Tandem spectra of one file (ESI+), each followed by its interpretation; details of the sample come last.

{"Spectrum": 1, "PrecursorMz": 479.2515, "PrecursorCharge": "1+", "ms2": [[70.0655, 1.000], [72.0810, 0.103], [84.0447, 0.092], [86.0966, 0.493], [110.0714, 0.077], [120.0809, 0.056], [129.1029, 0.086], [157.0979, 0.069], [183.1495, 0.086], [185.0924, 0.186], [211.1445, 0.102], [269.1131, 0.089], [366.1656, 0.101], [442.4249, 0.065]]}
Ion C23H35N4O7+, likely [M+H]+ of C23H34N4O7; structure open. Elutes at 151 s.
Possible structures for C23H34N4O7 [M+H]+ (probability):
  CC(C)CC(N)C(=O)N1CCCC1C(=O)NC(CO)C(=O)NC(Cc1ccc(O)cc1)C(=O)O (in silico), p=0.14
  CCC(C)C(N)C(=O)N1CCCC1C(=O)NC(CO)C(=O)NC(Cc1ccc(O)cc1)C(=O)O (in silico), p=0.04
  something else, p=0.82
Peak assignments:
  70.0655 = C4H8N+
  72.0810 = C4H10N+
  84.0447 = C4H6NO+
  86.0966 = C5H12N+
  110.0714 = C5H8N3+
  120.0809 = C8H10N+
  129.1029 = C6H13N2O+
  157.0979 = C7H13N2O2+
  183.1495 = C10H19N2O+
  185.0924 = C8H13N2O3+
  211.1445 = C11H19N2O2+
  269.1131 = C12H17N2O5+
  366.1656 = C17H24N3O6+

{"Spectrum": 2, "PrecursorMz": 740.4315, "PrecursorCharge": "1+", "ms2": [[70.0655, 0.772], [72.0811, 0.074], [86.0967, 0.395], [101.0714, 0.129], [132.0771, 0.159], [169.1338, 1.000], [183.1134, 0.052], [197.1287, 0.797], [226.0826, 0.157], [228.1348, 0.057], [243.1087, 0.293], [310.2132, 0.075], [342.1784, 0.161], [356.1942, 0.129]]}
Ion C33H58N9O10+, likely [M+H]+ of C33H57N9O10; structure open. Elutes at 154 s.
Peak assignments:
  70.0655 = C4H8N+
  72.0811 = C4H10N+
  86.0967 = C5H12N+
  101.0714 = C4H9N2O+
  132.0771 = C4H10N3O2+
  169.1338 = C9H17N2O+
  183.1134 = C9H15N2O2+
  197.1287 = C10H17N2O2+
  226.0826 = C9H12N3O4+
  228.1348 = C10H18N3O3+
  310.2132 = C16H28N3O3+

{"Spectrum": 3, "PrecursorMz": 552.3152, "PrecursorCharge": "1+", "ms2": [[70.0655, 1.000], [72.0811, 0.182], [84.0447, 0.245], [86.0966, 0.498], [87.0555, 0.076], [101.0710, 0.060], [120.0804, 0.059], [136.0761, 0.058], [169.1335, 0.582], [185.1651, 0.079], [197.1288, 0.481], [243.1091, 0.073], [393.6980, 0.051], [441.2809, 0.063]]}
Composition C25H42N7O7+; not identified further. Elutes at 155 s.
Peak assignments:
  70.0655 = C4H8N+
  72.0811 = C4H10N+
  84.0447 = C4H6NO+
  86.0966 = C5H12N+
  87.0555 = C3H7N2O+
  101.0710 = C4H9N2O+
  120.0804 = C8H10N+
  136.0761 = C8H10NO+
  169.1335 = C9H17N2O+
  185.1651 = C10H21N2O+
  197.1288 = C10H17N2O2+
  243.1091 = C9H15N4O4+
  441.2809 = C20H37N6O5+

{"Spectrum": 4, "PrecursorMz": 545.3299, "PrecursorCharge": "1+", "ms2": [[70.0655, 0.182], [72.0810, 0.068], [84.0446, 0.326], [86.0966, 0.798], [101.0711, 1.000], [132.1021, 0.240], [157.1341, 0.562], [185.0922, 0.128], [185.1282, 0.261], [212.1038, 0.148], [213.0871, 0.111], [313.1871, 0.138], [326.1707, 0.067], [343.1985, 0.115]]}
Ion C24H45N6O8+, likely [M+H]+ of C24H44N6O8; structure open. Elutes at 158 s.
Peak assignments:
  70.0655 = C4H8N+
  72.0810 = C4H10N+
  84.0446 = C4H6NO+
  86.0966 = C5H12N+
  101.0711 = C4H9N2O+
  132.1021 = C6H14NO2+
  157.1341 = C8H17N2O+
  185.0922 = C8H13N2O3+
  185.1282 = C9H17N2O2+
  212.1038 = C9H14N3O3+
  213.0871 = C9H13N2O4+
  326.1707 = C15H24N3O5+
  343.1985 = C15H27N4O5+

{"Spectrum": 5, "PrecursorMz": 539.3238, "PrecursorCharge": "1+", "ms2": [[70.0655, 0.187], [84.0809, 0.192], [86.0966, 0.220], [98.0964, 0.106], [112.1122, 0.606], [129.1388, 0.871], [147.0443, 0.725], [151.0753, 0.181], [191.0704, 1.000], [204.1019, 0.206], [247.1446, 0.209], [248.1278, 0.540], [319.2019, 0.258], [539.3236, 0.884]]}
Ion C30H43N4O5+, likely [M+H]+ of C30H42N4O5; structure open. Elutes at 159 s.
Peak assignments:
  70.0655 = C4H8N+
  84.0809 = C5H10N+
  86.0966 = C5H12N+
  98.0964 = C6H12N+
  112.1122 = C7H14N+
  129.1388 = C7H17N2+
  147.0443 = C9H7O2+
  151.0753 = C9H11O2+
  191.0704 = C11H11O3+
  204.1019 = C12H14NO2+
  247.1446 = C14H19N2O2+
  248.1278 = C14H18NO3+
  319.2019 = C18H27N2O3+
  539.3236 = C30H43N4O5+ precursor

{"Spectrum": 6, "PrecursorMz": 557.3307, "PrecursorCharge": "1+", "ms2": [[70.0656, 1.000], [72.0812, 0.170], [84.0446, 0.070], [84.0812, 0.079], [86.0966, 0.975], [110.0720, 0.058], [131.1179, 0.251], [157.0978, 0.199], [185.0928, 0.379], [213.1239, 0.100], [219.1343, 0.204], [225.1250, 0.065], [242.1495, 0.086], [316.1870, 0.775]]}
Ion C25H45N6O8+, likely [M+H]+ of C25H44N6O8; structure open. Likely class: Carboxylic acids and derivatives. Elutes at 161 s.
Peak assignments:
  70.0656 = C4H8N+
  72.0812 = C4H10N+
  84.0446 = C4H6NO+
  84.0812 = C5H10N+
  86.0966 = C5H12N+
  110.0720 = C5H8N3+
  131.1179 = C6H15N2O+
  157.0978 = C7H13N2O2+
  185.0928 = C8H13N2O3+
  213.1239 = C10H17N2O3+
  219.1343 = C9H19N2O4+
  242.1495 = C11H20N3O3+
  316.1870 = C14H26N3O5+

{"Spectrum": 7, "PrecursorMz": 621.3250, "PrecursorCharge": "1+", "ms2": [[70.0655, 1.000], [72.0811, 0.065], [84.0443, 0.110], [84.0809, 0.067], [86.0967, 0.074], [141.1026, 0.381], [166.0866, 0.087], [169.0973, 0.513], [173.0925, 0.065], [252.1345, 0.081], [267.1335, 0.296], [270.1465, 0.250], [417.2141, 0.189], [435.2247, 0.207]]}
Ion C29H45N6O9+, likely [M+H]+ of C29H44N6O9; structure open. Elutes at 162 s.
Possible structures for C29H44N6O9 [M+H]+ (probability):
  CC(NC(=O)C1CCCN1C(=O)C(CO)NC(=O)C(N)C(C)C)C(=O)NC(C(=O)NC(Cc1ccccc1)C(=O)O)C(C)O (in silico), p=0.12
  something else, p=0.88
Peak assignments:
  70.0655 = C4H8N+
  72.0811 = C4H10N+
  84.0443 = C4H6NO+
  84.0809 = C5H10N+
  86.0967 = C5H12N+
  141.1026 = C7H13N2O+
  166.0866 = C9H12NO2+
  169.0973 = C8H13N2O2+
  173.0925 = C7H13N2O3+
  252.1345 = C12H18N3O3+
  267.1335 = C13H19N2O4+
  435.2247 = C21H31N4O6+

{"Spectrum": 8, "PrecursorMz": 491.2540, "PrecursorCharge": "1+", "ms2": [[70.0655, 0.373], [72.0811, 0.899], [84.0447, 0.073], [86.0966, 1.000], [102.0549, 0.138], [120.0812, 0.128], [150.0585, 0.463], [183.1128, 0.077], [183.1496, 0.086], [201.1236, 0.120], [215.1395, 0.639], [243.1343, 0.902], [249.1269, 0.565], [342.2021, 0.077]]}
Ion C21H39N4O7S+, likely [M+H]+ of C21H38N4O7S; structure open. Elutes at 165 s.
Possible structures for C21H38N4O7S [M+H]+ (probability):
  CSCCC(NC(=O)C(NC(=O)C(CCC(=O)O)NC(=O)C(N)CC(C)C)C(C)C)C(=O)O (in silico), p=0.15
  CCC(C)C(N)C(=O)NC(CCC(=O)O)C(=O)NC(C(=O)NC(CCSC)C(=O)O)C(C)C (in silico), p=0.03
  something else, p=0.82
Peak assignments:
  70.0655 = C4H8N+
  72.0811 = C4H10N+
  84.0447 = C4H6NO+
  86.0966 = C5H12N+
  102.0549 = C4H8NO2+
  120.0812 = C8H10N+
  150.0585 = C5H12NO2S+
  183.1128 = C9H15N2O2+
  183.1496 = C10H19N2O+
  201.1236 = C9H17N2O3+
  215.1395 = C10H19N2O3+
  243.1343 = C11H19N2O4+
  342.2021 = C16H28N3O5+

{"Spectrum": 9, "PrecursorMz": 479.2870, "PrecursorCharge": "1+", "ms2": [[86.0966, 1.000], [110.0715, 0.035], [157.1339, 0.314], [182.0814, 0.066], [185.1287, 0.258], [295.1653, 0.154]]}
Ion C24H39N4O6+, likely [M+H]+ of C24H38N4O6; structure open. Likely class: Polypeptides. Elutes at 168 s.
Possible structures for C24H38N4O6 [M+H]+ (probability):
  CCC(C)C(NC(=O)C(C)N)C(=O)NC(C(=O)NC(Cc1ccc(O)cc1)C(=O)O)C(C)CC (in silico), p=0.07
  CCC(C)C(NC(=O)C(C)N)C(=O)NC(CC(C)C)C(=O)NC(Cc1ccc(O)cc1)C(=O)O (in silico), p=0.03
  something else, p=0.90
Peak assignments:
  86.0966 = C5H12N+
  157.1339 = C8H17N2O+
  182.0814 = C9H12NO3+
  185.1287 = C9H17N2O2+
  295.1653 = C15H23N2O4+

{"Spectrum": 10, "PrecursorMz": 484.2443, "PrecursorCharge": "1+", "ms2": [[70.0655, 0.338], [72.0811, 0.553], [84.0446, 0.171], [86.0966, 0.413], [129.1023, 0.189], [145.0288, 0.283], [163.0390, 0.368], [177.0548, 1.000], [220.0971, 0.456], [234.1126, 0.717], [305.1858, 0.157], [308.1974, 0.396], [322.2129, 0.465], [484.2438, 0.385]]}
Composition C26H34N3O6+; not identified further. Elutes at 171 s.
Peak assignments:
  70.0655 = C4H8N+
  72.0811 = C4H10N+
  84.0446 = C4H6NO+
  86.0966 = C5H12N+
  129.1023 = C6H13N2O+
  145.0288 = C9H5O2+
  163.0390 = C9H7O3+
  177.0548 = C10H9O3+
  220.0971 = C12H14NO3+
  234.1126 = C13H16NO3+
  305.1858 = C17H25N2O3+
  308.1974 = C16H26N3O3+
  322.2129 = C17H28N3O3+
  484.2438 = C26H34N3O6+ precursor

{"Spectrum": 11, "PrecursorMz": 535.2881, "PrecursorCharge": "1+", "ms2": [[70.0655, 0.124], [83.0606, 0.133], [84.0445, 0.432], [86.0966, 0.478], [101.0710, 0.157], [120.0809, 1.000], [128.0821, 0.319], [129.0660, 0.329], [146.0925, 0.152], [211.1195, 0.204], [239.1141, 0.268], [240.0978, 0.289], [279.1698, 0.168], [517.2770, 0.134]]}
Ion C25H39N6O7+, likely [M+H]+ of C25H38N6O7; structure open. Likely class: Polypeptides. Elutes at 172 s.
Possible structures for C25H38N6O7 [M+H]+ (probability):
  CCC(C)C(NC(=O)C(Cc1ccccc1)NC(=O)C(CCC(N)=O)NC(=O)C(N)CCC(N)=O)C(=O)O (in silico), p=0.07
  CC(C)CC(NC(=O)C(Cc1ccccc1)NC(=O)C(CCC(N)=O)NC(=O)C(N)CCC(N)=O)C(=O)O (in silico), p=0.07
  something else, p=0.86
Peak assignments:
  70.0655 = C4H8N+
  83.0606 = C4H7N2+
  84.0445 = C4H6NO+
  86.0966 = C5H12N+
  101.0710 = C4H9N2O+
  120.0809 = C8H10N+
  128.0821 = C5H10N3O+
  129.0660 = C5H9N2O2+
  146.0925 = C5H12N3O2+
  211.1195 = C9H15N4O2+
  239.1141 = C10H15N4O3+
  240.0978 = C10H14N3O4+
  279.1698 = C15H23N2O3+
  517.2770 = C25H37N6O6+

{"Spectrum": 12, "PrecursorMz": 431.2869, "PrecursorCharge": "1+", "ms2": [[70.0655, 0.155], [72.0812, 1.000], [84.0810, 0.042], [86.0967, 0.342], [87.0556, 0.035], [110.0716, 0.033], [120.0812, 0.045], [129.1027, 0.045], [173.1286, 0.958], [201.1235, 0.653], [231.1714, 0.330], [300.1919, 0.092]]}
Ion C20H39N4O6+, likely [M+H]+ of C20H38N4O6; structure open. Elutes at 186 s.
Peak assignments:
  70.0655 = C4H8N+
  72.0812 = C4H10N+
  84.0810 = C5H10N+
  86.0967 = C5H12N+
  120.0812 = C8H10N+
  129.1027 = C6H13N2O+
  173.1286 = C8H17N2O2+
  201.1235 = C9H17N2O3+
  231.1714 = C11H23N2O3+
  300.1919 = C14H26N3O4+

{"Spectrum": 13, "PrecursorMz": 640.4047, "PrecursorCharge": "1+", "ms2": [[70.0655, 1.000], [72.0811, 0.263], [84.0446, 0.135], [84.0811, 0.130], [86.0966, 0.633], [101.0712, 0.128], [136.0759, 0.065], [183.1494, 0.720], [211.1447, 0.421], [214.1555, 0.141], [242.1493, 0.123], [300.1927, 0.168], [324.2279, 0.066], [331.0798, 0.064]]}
Composition C30H54N7O8+; not identified further. Elutes at 194 s.
Peak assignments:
  70.0655 = C4H8N+
  72.0811 = C4H10N+
  84.0446 = C4H6NO+
  84.0811 = C5H10N+
  86.0966 = C5H12N+
  101.0712 = C4H9N2O+
  136.0759 = C8H10NO+
  183.1494 = C10H19N2O+
  211.1447 = C11H19N2O2+
  214.1555 = C10H20N3O2+
  324.2279 = C17H30N3O3+
  331.0798 = C13H11N6O5+

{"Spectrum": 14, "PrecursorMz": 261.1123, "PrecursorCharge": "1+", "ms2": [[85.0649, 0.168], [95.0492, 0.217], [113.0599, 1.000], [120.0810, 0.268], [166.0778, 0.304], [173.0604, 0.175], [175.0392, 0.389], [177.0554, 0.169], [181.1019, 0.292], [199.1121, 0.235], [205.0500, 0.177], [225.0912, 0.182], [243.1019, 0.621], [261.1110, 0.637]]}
Precursor ion composition C15H17O4+; no structure assigned. Elutes at 209 s.
Peak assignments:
  85.0649 = C5H9O+
  95.0492 = C6H7O+
  113.0599 = C6H9O2+
  166.0778 = C13H10+•
  173.0604 = C11H9O2+
  175.0392 = C10H7O3+
  177.0554 = C10H9O3+
  181.1019 = C14H13+
  199.1121 = C14H15O+
  205.0500 = C11H9O4+
  225.0912 = C15H13O2+
  243.1019 = C15H15O3+
  261.1110 = C15H17O4+ precursor

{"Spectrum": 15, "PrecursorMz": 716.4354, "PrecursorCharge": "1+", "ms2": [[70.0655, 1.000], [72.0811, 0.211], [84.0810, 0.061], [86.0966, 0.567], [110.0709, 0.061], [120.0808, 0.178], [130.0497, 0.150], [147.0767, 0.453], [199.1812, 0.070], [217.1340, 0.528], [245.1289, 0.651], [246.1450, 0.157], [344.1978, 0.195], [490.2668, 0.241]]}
Ion C36H58N7O8+, likely [M+H]+ of C36H57N7O8; structure open. Elutes at 214 s.
Peak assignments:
  70.0655 = C4H8N+
  72.0811 = C4H10N+
  84.0810 = C5H10N+
  86.0966 = C5H12N+
  110.0709 = C5H8N3+
  120.0808 = C8H10N+
  130.0497 = C5H8NO3+
  147.0767 = C5H11N2O3+
  199.1812 = C11H23N2O+
  217.1340 = C13H17N2O+
  245.1289 = C14H17N2O2+
  246.1450 = C10H20N3O4+
  344.1978 = C19H26N3O3+
  490.2668 = C24H36N5O6+

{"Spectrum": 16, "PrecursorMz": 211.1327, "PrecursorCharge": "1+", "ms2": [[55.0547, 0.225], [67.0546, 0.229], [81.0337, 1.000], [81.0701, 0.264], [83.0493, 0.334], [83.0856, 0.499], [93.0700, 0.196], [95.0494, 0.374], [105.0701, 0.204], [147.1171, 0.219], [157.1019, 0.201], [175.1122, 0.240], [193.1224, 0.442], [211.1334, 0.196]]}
Level 3: related to the [M+H-H2O]+ ion of Dodecanedioic acid, O=C(O)CCCCCCCCCCC(=O)O, with -H2 (-2.0157 Da). Ion formula C12H19O3+. The link is tentative. Elutes at 279 s.
Peak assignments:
  55.0547 = C4H7+
  67.0546 = C5H7+
  81.0337 = C5H5O+
  81.0701 = C6H9+
  83.0493 = C5H7O+
  83.0856 = C6H11+
  93.0700 = C7H9+
  95.0494 = C6H7O+
  105.0701 = C8H9+
  147.1171 = C11H15+
  157.1019 = C12H13+
  211.1334 = C12H19O3+ precursor

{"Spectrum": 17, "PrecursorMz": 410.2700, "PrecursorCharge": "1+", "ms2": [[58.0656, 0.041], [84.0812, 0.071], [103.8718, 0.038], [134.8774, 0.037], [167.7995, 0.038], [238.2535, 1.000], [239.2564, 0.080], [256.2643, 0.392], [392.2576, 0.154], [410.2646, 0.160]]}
Formula only (level 4): C26H35NO3, [M+H]+. Elutes at 347 s.
Peak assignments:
  58.0656 = C3H8N+
  84.0812 = C5H10N+
  392.2576 = C26H34NO2+

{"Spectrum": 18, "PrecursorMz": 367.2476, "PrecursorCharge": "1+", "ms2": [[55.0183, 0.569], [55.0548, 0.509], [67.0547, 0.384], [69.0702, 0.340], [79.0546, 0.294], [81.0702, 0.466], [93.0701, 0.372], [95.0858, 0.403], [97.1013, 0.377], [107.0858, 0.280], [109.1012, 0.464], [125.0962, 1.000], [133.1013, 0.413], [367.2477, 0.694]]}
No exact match. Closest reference: 10-Gingerol, CCCCCCCCCC(O)CC(=O)CCc1ccc(O)c(OC)c1 ([M+H]+ 351.2530), shifted by +15.9949 (+O). Ion C21H35O5+, neutral C21H34O5. Treat the relationship as a lead only. Elutes at 355 s.
Peak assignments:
  55.0183 = C3H3O+
  55.0548 = C4H7+
  67.0547 = C5H7+
  69.0702 = C5H9+
  79.0546 = C6H7+
  81.0702 = C6H9+
  93.0701 = C7H9+
  95.0858 = C7H11+
  97.1013 = C7H13+
  107.0858 = C8H11+
  109.1012 = C8H13+
  125.0962 = C8H13O+
  133.1013 = C10H13+
  367.2477 = C21H35O5+ precursor

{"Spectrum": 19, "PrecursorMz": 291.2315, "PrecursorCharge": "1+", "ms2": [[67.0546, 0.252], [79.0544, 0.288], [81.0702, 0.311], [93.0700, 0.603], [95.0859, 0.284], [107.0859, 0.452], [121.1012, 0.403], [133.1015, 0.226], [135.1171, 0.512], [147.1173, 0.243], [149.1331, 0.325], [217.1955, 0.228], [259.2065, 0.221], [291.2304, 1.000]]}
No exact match. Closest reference: FA 18:4 ethyl ester ([M+H]+ 305.2475), shifted by -14.0157 (-CH2). Likely C19H30O2, observed as [M+H]+. Most simply one CH2 fewer (demethylated form or lower homolog), position undetermined. The link is tentative. Elutes at 390 s.
Peak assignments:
  67.0546 = C5H7+
  79.0544 = C6H7+
  81.0702 = C6H9+
  93.0700 = C7H9+
  95.0859 = C7H11+
  107.0859 = C8H11+
  121.1012 = C9H13+
  133.1015 = C10H13+
  135.1171 = C10H15+
  147.1173 = C11H15+
  149.1331 = C11H17+
  217.1955 = C16H25+
  259.2065 = C18H27O+
  291.2304 = C19H31O2+ precursor

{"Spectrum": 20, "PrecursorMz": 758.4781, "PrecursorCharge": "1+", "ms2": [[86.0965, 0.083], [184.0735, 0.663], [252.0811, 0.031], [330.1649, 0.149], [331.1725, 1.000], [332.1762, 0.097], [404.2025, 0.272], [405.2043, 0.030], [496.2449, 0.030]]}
Level 4: C43H69NO8P+. Elutes at 439 s.
Peak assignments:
  86.0965 = C5H12N+
  184.0735 = C5H15NO4P+
  404.2025 = C29H26NO+

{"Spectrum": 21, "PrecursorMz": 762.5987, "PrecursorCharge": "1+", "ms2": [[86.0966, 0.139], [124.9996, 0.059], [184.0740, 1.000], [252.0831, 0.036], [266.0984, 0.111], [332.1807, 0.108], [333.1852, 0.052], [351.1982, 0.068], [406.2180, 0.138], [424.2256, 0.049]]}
Fragments are those of a phosphatidylcholine. Mass fits PC 34:0, C42H84NO8P, as [M+H]+. Elutes at 467 s.
Peak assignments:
  86.0966 = C5H12N+
  124.9996 = C2H6O4P+
  184.0740 = C5H15NO4P+

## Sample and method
Organism or sample type: Mus musculus
Instrument: Q Exactive
Extract: methanol-water (1:1)
Method: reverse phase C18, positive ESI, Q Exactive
Dataset: ABX 3D Mouse Plates 1-16
Accession: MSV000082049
